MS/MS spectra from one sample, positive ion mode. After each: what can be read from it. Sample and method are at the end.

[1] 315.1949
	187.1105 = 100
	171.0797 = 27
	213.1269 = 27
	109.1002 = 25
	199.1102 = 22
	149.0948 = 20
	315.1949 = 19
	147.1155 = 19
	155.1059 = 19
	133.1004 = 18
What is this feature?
The ion is C20H27O3+. Class: Prenol lipids. It comes off at 337 s.
Peak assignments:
  m/z 109.1002 C8H13+
  m/z 147.1155 C11H15+
  m/z 149.0948 C10H13O+
  m/z 155.1059 C9H15O2+
  m/z 171.0797 C12H11O+
  m/z 187.1105 C13H15O+
  m/z 199.1102 C14H15O+
  m/z 213.1269 C15H17O+
  m/z 315.1949 C20H27O3+ precursor

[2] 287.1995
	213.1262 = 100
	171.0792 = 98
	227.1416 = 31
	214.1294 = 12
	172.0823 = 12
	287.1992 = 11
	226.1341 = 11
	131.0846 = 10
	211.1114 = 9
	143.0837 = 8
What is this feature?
C19H27O2+; most likely C19H26O2 as [M+H]+. No structure assigned. It comes off at 338 s.
Peak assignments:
  m/z 131.0846 C10H11+
  m/z 143.0837 C11H11+
  m/z 171.0792 C12H11O+
  m/z 213.1262 C15H17O+
  m/z 226.1341 C16H18O+•
  m/z 227.1416 C16H19O+
  m/z 287.1992 C19H27O2+ precursor
Possible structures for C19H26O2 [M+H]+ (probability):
  1,12-dihydroxy-20-norabieta-5(10),8,11,13-tetraene, CC(C)c1cc2c(cc1O)C1=C(CC2)C(C)(C)CCC1O: 0.06
  COc1cc2c(cc1C(C)C)C=C1C(C)(O)CCCC12C: 0.05
  none of these: 0.89

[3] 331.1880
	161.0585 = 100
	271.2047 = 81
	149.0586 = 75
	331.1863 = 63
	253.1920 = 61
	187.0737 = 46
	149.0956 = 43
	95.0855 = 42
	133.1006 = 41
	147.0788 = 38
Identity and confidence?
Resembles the [M+H-H2O]+ spectrum of 7-hydroxy-1,4a-dimethyl-9-oxo-7-propan-2-yl-2,3,4,4b,5,6,10,10a-octahydrophenanthrene-1-carboxylic acid (CC(C)C1(O)C=C2C(=O)CC3C(C)(C(=O)O)CCCC3(C)C2CC1, m/z 317.2111); the precursor differs by +O -H2. 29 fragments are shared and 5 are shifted. That gives C20H27O4+. The formula is firmer than the structure. It comes off at 342 s.
Peak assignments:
  m/z 95.0855 C7H11+
  m/z 147.0788 C10H11O+
  m/z 149.0956 C10H13O+
  m/z 161.0585 C10H9O2+
  m/z 187.0737 C12H11O2+
  m/z 331.1863 C20H27O4+ precursor

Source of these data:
Sample origin: Mus musculus
MS platform: maXis
Preparation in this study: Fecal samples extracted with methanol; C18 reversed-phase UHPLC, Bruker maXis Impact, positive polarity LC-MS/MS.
This injection: material: feces; method: C18 RP-UHPLC, positive mode, maXis Impact; extract: methanol
Study: SEED Mouse Fecal
Tags: mouse, fecal, SEED
